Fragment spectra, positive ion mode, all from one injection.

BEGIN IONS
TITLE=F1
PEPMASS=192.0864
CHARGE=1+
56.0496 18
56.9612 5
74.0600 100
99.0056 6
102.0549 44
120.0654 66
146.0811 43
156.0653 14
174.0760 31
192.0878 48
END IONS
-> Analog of 2 -(Butylamido)-4-hydroxybutanoic acid (CCCC(=O)NC(CCO)C(=O)O); mass difference +1.9793, +O -CH2. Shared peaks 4, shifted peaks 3. Likely C7H13NO5, observed as [M+H]+. The formula is firmer than the structure. Retention 302 s.
Peak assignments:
- 56.0496: C3H6N+
- 74.0600: C3H8NO+
- 102.0549: C4H8NO2+
- 120.0654: C4H10NO3+
- 146.0811: C6H12NO3+
- 156.0653: C7H10NO3+
- 174.0760: C7H12NO4+
- 192.0878: C7H14NO5+ (precursor)

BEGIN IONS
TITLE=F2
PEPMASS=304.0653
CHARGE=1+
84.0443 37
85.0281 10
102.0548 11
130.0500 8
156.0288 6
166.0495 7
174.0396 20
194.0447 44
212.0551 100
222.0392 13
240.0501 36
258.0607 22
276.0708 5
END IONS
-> Ion formula C11H14NO9+; adduct and structure open. Likely class: Carboxylic acids and derivatives. (p = 1.00). Retention 252 s.
Peak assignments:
- 84.0443: C4H6NO+
- 85.0281: C4H5O2+
- 102.0548: C4H8NO2+
- 130.0500: C5H8NO3+
- 156.0288: C6H6NO4+
- 166.0495: C8H8NO3+
- 174.0396: C6H8NO5+
- 194.0447: C9H8NO4+
- 212.0551: C9H10NO5+
- 222.0392: C10H8NO5+
- 240.0501: C10H10NO6+
- 258.0607: C10H12NO7+
- 276.0708: C10H14NO8+
Chance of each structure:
- 0.16 O=C(O)CCC(C(=O)O)N1C(=O)CC(O)(CC(=O)O)C1=O as [M+H]+
- 0.07 O=C(O)CCC(NC(=O)CC(O)(CC(=O)O)C(=O)O)C(=O)O as [M+H-H2O]+
- 0.77 other

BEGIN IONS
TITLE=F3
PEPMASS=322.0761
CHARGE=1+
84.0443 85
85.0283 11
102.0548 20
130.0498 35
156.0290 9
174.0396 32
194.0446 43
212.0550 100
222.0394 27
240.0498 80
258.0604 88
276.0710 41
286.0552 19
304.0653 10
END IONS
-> Ion C11H16NO10+, likely [M+H]+ of C11H15NO10; structure open. Likely class: Carboxylic acids and derivatives. (p = 0.99). Retention 253 s.
Peak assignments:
- 84.0443: C4H6NO+
- 85.0283: C4H5O2+
- 102.0548: C4H8NO2+
- 130.0498: C5H8NO3+
- 156.0290: C6H6NO4+
- 174.0396: C6H8NO5+
- 194.0446: C9H8NO4+
- 212.0550: C9H10NO5+
- 222.0394: C10H8NO5+
- 240.0498: C10H10NO6+
- 258.0604: C10H12NO7+
- 276.0710: C10H14NO8+
- 286.0552: C11H12NO8+
- 304.0653: C11H14NO9+
Chance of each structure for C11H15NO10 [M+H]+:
- 0.37 O=C(O)CCC(NC(=O)CC(O)(CC(=O)O)C(=O)O)C(=O)O
- 0.11 O=C(O)CCC(NC(=O)C(O)(CC(=O)O)CC(=O)O)C(=O)O
- 0.06 NC(CCC(=O)O)C(=O)OC(CC(=O)O)(CC(=O)O)C(=O)O
- 0.46 other

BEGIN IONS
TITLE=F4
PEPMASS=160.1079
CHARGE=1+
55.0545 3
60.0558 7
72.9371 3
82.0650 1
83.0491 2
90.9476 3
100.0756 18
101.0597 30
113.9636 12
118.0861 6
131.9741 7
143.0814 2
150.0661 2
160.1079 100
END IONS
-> Ion C6H14N3O2+, likely [M+H]+ of C6H13N3O2; structure open. (p = 0.93). Retention 242 s.
Peak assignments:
- 55.0545: C4H7+
- 82.0650: C5H8N+
- 83.0491: C5H7O+
- 100.0756: C5H10NO+
- 101.0597: C5H9O2+
- 118.0861: C5H12NO2+
- 143.0814: C6H11N2O2+
- 160.1079: C6H14N3O2+ (precursor)
Chance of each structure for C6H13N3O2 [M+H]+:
- 0.49 delta-guanidinovaleric acid, N=C(N)NCCCCC(=O)O
- 0.51 other

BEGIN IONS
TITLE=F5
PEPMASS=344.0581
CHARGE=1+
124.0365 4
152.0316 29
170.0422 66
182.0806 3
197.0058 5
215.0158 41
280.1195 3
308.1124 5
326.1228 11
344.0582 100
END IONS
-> Ion C11H15NNaO10+, likely [M+Na]+ of C11H15NO10; structure open. Likely class: Carboxylic acids and derivatives. (p = 0.99). Retention 250 s.
Peak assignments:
- 124.0365: C4H7NNaO2+
- 152.0316: C5H7NNaO3+
- 170.0422: C5H9NNaO4+
- 182.0806: C9H12NO3+
- 197.0058: C6H6NaO6+
- 215.0158: C6H8NaO7+
- 344.0582: C11H15NNaO10+ (precursor)
Chance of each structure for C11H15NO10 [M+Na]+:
- 0.07 O=C(O)CCC(NC(=O)CC(O)(CC(=O)O)C(=O)O)C(=O)O
- 0.07 O=C(O)CCC(NC(=O)C(O)(CC(=O)O)CC(=O)O)C(=O)O
- 0.07 NC(CCC(=O)OC(CC(=O)O)(CC(=O)O)C(=O)O)C(=O)O
- 0.07 NC(CCC(=O)O)C(=O)OC(CC(=O)O)(CC(=O)O)C(=O)O
- 0.06 NC(CCC(=O)O)C(=O)OC(=O)CC(O)(CC(=O)O)C(=O)O
- 0.66 other

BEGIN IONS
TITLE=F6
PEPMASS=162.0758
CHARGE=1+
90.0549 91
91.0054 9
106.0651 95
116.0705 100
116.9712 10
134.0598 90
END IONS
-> Ion formula C6H12NO4+; adduct and structure open. Likely class: Carboxylic acids and derivatives. (p = 0.92). Retention 385 s.
Peak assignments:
- 90.0549: C3H8NO2+
- 116.0705: C5H10NO2+

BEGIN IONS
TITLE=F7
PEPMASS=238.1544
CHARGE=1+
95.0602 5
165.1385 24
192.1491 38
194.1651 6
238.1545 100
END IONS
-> Ion C12H20N3O2+, likely [M+H]+ of C12H19N3O2; structure open. Likely class: Carboxylic acids and derivatives. (p = 0.99). Retention 315 s.
Peak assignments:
- 95.0602: C5H7N2+
- 165.1385: C10H17N2+
- 192.1491: C11H18N3+
- 194.1651: C11H20N3+
- 238.1545: C12H20N3O2+ (precursor)

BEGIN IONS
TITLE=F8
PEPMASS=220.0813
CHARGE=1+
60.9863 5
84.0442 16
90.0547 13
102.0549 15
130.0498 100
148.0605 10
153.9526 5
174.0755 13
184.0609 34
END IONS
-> Ion C8H14NO6+, likely [M+H]+ of C8H13NO6; structure open. Likely class: Carboxylic acids and derivatives. (p = 0.99). Retention 299 s.
Peak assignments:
- 84.0442: C4H6NO+
- 90.0547: C3H8NO2+
- 102.0549: C4H8NO2+
- 130.0498: C5H8NO3+
- 148.0605: C5H10NO4+
- 174.0755: C7H12NO4+
- 184.0609: C8H10NO4+
Chance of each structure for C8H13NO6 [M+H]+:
- 0.49 N-lactoylglutamic acid, CC(O)C(=O)NC(CCC(=O)O)C(=O)O
- 0.51 other

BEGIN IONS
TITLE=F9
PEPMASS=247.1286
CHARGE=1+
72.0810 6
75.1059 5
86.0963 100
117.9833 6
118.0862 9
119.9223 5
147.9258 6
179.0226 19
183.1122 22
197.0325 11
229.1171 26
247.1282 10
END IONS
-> Ion C10H19N2O5+, likely [M+H]+ of C10H18N2O5; structure open. Likely class: Carboxylic acids and derivatives. (p = 0.95). Retention 282 s.
Peak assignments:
- 72.0810: C4H10N+
- 86.0963: C5H12N+
- 118.0862: C5H12NO2+
- 183.1122: C9H15N2O2+
- 229.1171: C10H17N2O4+
- 247.1282: C10H19N2O5+ (precursor)
Chance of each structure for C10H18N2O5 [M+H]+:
- 0.14 Ile-Asp, CCC(C)C(N)C(=O)NC(CC(=O)O)C(=O)O
- 0.12 Leu-Asp, CC(C)CC(N)C(=O)NC(CC(=O)O)C(=O)O
- 0.03 Asp-Ile, CCC(C)C(NC(=O)C(N)CC(=O)O)C(=O)O
- 0.71 other

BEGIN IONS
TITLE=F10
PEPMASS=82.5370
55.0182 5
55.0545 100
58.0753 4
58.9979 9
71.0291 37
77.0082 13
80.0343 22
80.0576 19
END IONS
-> Unknown. Retention 366 s.

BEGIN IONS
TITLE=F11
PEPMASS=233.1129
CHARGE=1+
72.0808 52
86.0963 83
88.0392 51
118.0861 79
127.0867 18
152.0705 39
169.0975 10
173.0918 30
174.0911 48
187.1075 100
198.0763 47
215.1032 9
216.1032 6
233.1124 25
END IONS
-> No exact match. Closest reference: aspartylleucine, CC(C)CC(NC(=O)C(N)CC(=O)O)C(=O)O ([M+H]+ 247.1288), shifted by -14.0157 (-CH2). 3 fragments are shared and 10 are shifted. Likely C9H16N2O5, observed as [M+H]+. The formula is firmer than the structure. Retention 266 s.
Peak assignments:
- 72.0808: C4H10N+
- 86.0963: C5H12N+
- 88.0392: C3H6NO2+
- 118.0861: C5H12NO2+
- 127.0867: C6H11N2O+
- 152.0705: C8H10NO2+
- 169.0975: C8H13N2O2+
- 173.0918: C7H13N2O3+
- 187.1075: C8H15N2O3+
- 198.0763: C9H12NO4+
- 215.1032: C9H15N2O4+
- 233.1124: C9H17N2O5+ (precursor)

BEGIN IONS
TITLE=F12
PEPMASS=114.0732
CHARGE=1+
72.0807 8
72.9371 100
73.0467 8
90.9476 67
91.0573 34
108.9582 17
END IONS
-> Unassigned. Retention 265 s.

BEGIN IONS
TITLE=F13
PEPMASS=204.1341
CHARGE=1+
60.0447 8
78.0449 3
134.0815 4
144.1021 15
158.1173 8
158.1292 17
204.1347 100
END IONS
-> Best ion formula, uncertain: C8H18N3O3+. (p = 0.78). Retention 235 s.
Peak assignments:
- 60.0447: C2H6NO+
- 134.0815: C5H12NO3+
- 144.1021: C7H14NO2+
- 158.1292: C7H16N3O+
- 204.1347: C8H18N3O3+ (precursor)

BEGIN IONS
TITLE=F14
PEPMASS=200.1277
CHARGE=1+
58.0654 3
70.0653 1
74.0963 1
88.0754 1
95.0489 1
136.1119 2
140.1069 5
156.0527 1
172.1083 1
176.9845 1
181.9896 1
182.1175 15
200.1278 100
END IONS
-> Ion C10H18NO3+, likely [M+H]+ of C10H17NO3; structure open. (p = 0.83). Retention 241 s.
Peak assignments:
- 58.0654: C3H8N+
- 70.0653: C4H8N+
- 74.0963: C4H12N+
- 88.0754: C4H10NO+
- 95.0489: C6H7O+
- 136.1119: C9H14N+
- 140.1069: C8H14NO+
- 182.1175: C10H16NO2+
- 200.1278: C10H18NO3+ (precursor)
Chance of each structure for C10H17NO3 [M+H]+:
- 0.15 O=C(O)CC1(O)CCN2CCCC2C1
- 0.85 other

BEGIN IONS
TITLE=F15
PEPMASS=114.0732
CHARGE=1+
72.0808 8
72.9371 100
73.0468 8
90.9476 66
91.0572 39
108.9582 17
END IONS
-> No annotation. Retention 349 s.

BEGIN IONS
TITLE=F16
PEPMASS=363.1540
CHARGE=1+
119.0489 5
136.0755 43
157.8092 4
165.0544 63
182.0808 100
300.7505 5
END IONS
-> Ion formula C18H23N2O6+; adduct and structure open. Likely class: Carboxylic acids and derivatives. (p = 1.00). Retention 247 s.
Peak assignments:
- 119.0489: C8H7O+
- 136.0755: C8H10NO+
- 165.0544: C9H9O3+
- 182.0808: C9H12NO3+

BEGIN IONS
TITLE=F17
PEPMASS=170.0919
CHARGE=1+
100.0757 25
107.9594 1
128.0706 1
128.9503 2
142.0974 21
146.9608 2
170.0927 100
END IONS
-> Ion C7H12N3O2+, likely [M+H]+ of C7H11N3O2; structure open. (p = 0.98). Retention 276 s.
Peak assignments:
- 100.0757: C5H10NO+
- 128.0706: C6H10NO2+
- 142.0974: C6H12N3O+
- 170.0927: C7H12N3O2+ (precursor)

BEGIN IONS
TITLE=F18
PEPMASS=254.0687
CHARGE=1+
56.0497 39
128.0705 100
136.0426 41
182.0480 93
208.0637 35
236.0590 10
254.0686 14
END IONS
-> Ion C8H16NO6S+, likely [M+H]+ of C8H15NO6S; structure open. Likely class: Carboxylic acids and derivatives. (p = 0.99). Retention 223 s.
Peak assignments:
- 56.0497: C3H6N+
- 128.0705: C6H10NO2+
- 136.0426: C4H10NO2S+
- 182.0480: C5H12NO4S+
- 208.0637: C7H14NO4S+
- 236.0590: C8H14NO5S+
- 254.0686: C8H16NO6S+ (precursor)
Chance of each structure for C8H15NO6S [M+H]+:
- 0.21 CC(O)C(=O)NC(CCS(C)(=O)=O)C(=O)O (in silico)
- 0.79 other

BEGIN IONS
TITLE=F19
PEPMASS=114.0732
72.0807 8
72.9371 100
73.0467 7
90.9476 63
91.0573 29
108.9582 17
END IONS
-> Unassigned. Retention 222 s.

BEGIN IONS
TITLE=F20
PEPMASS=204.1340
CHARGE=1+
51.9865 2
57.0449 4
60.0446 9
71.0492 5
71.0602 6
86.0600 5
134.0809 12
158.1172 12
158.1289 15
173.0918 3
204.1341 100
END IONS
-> Ion C8H18N3O3+, likely [M+H]+ of C8H17N3O3; structure open. (p = 0.85). Retention 296 s.
Peak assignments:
- 57.0449: C2H5N2+
- 60.0446: C2H6NO+
- 71.0492: C4H7O+
- 71.0602: C3H7N2+
- 86.0600: C4H8NO+
- 134.0809: C5H12NO3+
- 158.1289: C7H16N3O+
- 173.0918: C7H13N2O3+
- 204.1341: C8H18N3O3+ (precursor)
Chance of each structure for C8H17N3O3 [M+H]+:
- 0.15 CN=C(NC)NCCCC(O)C(=O)O (in silico)
- 0.85 other

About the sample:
Organism or sample type: Homo sapiens
Method: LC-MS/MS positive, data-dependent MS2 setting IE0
Material: cord serum
Data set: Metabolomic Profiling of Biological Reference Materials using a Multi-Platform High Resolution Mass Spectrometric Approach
